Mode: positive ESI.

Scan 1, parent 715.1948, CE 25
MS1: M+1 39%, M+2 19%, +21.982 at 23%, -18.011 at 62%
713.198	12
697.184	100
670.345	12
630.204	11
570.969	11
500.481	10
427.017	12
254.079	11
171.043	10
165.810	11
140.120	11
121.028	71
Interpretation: C31H37F2N2O13S+ fits the precursor and fragments; [M+H]+ of C31H36F2N2O13S. Structure not assigned. Eluted at 835 s.
Fragment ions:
697.184 C31H35F2N2O12S+

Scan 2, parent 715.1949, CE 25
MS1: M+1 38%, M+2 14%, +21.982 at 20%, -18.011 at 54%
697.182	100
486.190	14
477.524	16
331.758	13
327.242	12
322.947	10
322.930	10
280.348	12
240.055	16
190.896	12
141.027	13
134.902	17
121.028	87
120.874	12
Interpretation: Formula only (level 4): C32H34BrF3N8O3, [M+H]+. Eluted at 923 s.
Fragment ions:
697.182 C32H33BrF3N8O2+

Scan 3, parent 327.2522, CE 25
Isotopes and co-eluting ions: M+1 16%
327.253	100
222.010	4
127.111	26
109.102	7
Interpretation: Ion formula C19H35O4+; adduct and structure open. Eluted at 1001 s.
Fragment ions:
109.102 C8H13+
127.111 C8H15O+
327.253 C19H35O4+ (precursor)

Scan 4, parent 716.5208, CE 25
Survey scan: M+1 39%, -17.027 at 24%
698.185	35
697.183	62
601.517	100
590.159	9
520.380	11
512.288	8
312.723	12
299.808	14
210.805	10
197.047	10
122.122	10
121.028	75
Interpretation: Ion formula C39H75NO8P+; adduct and structure open. Likely class: Glycerophospholipids. Eluted at 1067 s.
Fragment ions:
121.028 C7H5O2+

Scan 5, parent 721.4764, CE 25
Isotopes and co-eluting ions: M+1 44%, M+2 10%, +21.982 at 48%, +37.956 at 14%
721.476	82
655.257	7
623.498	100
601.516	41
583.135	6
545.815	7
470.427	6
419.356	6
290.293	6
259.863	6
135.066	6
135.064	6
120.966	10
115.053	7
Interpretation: [M+Na]+ of PA 36:3, C39H71O8P. Eluted at 1070 s.
Fragment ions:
115.053 C9H7+
135.064 C5H11O4+
623.498 C39H68NaO4+
721.476 C39H71NaO8P+ (precursor)

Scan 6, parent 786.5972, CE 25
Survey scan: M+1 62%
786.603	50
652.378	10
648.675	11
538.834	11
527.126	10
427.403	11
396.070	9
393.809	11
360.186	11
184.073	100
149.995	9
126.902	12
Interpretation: Lipid: PC 36:2 (C44H84NO8P, [M+H]+). Sum composition; the individual chains are not resolved. Eluted at 1111 s.
Fragment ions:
184.073 C5H15NO4P+
786.603 C44H85NO8P+ (precursor)

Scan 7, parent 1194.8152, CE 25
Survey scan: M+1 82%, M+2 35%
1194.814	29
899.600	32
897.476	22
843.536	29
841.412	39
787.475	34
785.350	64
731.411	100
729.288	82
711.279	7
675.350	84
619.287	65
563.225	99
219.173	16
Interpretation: [M+NH4]+ of C73H108O12: Antioxidant 1010, CC(C)(C)c1cc(CCC(=O)OCC(COC(=O)CCc2cc(C(C)(C)C)c(O)c(C(C)(C)C)c2)(COC(=O)CCc2cc(C(C)(C)C)c(O)c(C(C)(C)C)c2)COC(=O)CCc2cc(C(C)(C)C)c(O)c(C(C)(C)C)c2)cc(C(C)(C)C)c1O. Eluted at 1121 s.
Fragment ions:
219.173 C15H23O+ (*Cc1cc(C(C)(C)C)c(O)c(C(C)(C)C)c1)
675.350 C40H51O9+
729.288 C41H45O12+
731.411 C44H59O9+
785.350 C45H53O12+
787.475 C48H67O9+
841.412 C49H61O12+
843.536 C52H75O9+
897.476 C53H69O12+
899.600 C56H83O9+
1194.814 C73H112NO12+ (precursor)

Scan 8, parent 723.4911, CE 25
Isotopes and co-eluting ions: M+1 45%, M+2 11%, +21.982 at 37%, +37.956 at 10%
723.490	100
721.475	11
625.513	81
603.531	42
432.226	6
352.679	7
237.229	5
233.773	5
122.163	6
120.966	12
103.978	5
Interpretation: Likely formula C39H73O8P ([M+Na]+, ion C39H73NaO8P+). Eluted at 1139 s.
Fragment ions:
625.513 C39H70NaO4+
723.490 C39H73NaO8P+ (precursor)

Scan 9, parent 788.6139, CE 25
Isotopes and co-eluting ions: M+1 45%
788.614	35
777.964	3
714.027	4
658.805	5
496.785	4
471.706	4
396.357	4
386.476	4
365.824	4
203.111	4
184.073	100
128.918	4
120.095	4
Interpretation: Fragments are those of a phosphatidylcholine. Mass fits PC 36:1, C44H86NO8P, as [M+H]+. Eluted at 1176 s.
Fragment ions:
184.073 C5H15NO4P+
788.614 C44H87NO8P+ (precursor)

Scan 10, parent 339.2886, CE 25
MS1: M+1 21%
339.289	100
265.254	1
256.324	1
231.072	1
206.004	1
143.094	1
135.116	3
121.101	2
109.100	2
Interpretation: Ion formula C21H39O3+; adduct and structure open. Eluted at 1293 s.
Fragment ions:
109.100 C8H13+
121.101 C9H13+
135.116 C10H15+
339.289 C21H39O3+ (precursor)

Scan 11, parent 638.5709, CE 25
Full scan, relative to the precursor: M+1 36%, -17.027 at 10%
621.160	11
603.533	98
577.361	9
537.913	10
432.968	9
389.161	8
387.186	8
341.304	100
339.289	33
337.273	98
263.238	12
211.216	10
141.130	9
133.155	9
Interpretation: Level 3: DG 18:0_18:2 | C39H72O5 | [M+NH4]+. Chain lengths come from the fragments; sn-positions and double-bond positions are open. Eluted at 1303 s.
Fragment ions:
337.273 C21H37O3+
341.304 C21H41O3+
603.533 C39H71O4+

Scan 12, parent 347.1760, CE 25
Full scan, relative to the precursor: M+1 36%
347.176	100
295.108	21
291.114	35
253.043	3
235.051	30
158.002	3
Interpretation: Ion formula C20H28O3P+; adduct and structure open. May be an in-source fragment. Eluted at 1405 s.
Fragment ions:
235.051 C12H12O3P+
291.114 C16H20O3P+
347.176 C20H28O3P+ (precursor)

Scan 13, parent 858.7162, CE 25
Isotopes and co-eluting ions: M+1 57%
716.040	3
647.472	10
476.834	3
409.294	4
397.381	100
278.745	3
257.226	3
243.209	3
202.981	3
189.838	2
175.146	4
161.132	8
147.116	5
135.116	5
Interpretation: Sitoindoside II, CCCCCCCCC=CCCCCCCCC(=O)OCC1OC(OC2CCC3(C)C(=CCC4C3CCC3(C)C(C(C)CCC(CC)C(C)C)CCC43)C2)C(O)C(O)C1O or a close isomer (C53H92O7, [M+NH4]+). Likely class: Steroids and steroid derivatives. Eluted at 1423 s.
Fragment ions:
135.116 C10H15+
147.116 C11H15+
161.132 C12H17+
397.381 C29H49+
Possible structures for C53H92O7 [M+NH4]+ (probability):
Sitoindoside II, CCCCCCCCC=CCCCCCCCC(=O)OCC1OC(OC2CCC3(C)C(=CCC4C3CCC3(C)C(C(C)CCC(CC)C(C)C)CCC43)C2)C(O)C(O)C1O: 0.45
none of these: 0.55

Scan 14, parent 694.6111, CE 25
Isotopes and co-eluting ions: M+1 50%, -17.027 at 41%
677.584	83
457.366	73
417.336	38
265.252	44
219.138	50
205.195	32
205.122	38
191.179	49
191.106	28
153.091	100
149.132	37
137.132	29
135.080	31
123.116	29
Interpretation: Likely formula C46H76O3 ([M+NH4]+, ion C46H80NO3+). Eluted at 1580 s.
Fragment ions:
123.116 C9H15+
135.080 C9H11O+
137.132 C10H17+
149.132 C11H17+
153.091 C9H13O2+
191.106 C12H15O2+
191.179 C14H23+
205.122 C13H17O2+
205.195 C15H25+
219.138 C14H19O2+
265.252 C18H33O+
417.336 C27H45O3+
457.366 C30H49O3+
677.584 C46H77O3+
Possible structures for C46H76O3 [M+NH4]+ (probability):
CCCCCCCCCCCCCCCCCC(=O)Oc1cc2c(c(C)c1C)OC(C)(CCC=C(C)CCC=C(C)CCC=C(C)C)CC2 (in silico): 0.11
none of these: 0.89

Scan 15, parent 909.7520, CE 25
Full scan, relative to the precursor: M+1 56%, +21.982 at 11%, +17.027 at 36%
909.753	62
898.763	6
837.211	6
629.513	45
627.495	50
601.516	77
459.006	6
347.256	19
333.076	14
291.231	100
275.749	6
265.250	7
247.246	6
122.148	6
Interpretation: Likely formula C58H100O7 ([M+H]+, ion C58H101O7+). Likely class: Glycerolipids. Eluted at 1606 s.
Fragment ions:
291.231 C19H31O2+
347.256 C22H35O3+
601.516 C39H69O4+
627.495 C40H67O5+
629.513 C40H69O5+
909.753 C58H101O7+ (precursor)
Possible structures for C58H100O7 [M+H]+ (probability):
CCCCCC=CCC=CCCCCCCCC(=O)OC(COC(=O)CCCCCCCC=CCCCCCCCC)COC(=O)CCCCCCCCc1oc(CCCCC)cc1C (in silico): 0.17
none of these: 0.83

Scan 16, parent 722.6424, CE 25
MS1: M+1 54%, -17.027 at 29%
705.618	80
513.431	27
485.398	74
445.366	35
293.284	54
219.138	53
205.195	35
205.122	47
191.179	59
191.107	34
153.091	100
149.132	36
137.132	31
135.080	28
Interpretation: Likely formula C48H80O3 ([M+NH4]+, ion C48H84NO3+). Eluted at 1623 s.
Fragment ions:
135.080 C9H11O+
137.132 C10H17+
149.132 C11H17+
153.091 C9H13O2+
191.107 C12H15O2+
191.179 C14H23+
205.122 C13H17O2+
205.195 C15H25+
219.138 C14H19O2+
445.366 C29H49O3+

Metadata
Organism: Hevea brasiliensis
MS platform: Thermo LTQ XL
Strain: RRIM 600
Method: positive mode, reversed phase C18
Material: latex
This injection: sample source: Latex; chromatography: Reversed phase; CERI L-column3 C18 Metal-Free column (100 x 2mm, 2µm); species: H. brasiliensis RRIM 600
Title: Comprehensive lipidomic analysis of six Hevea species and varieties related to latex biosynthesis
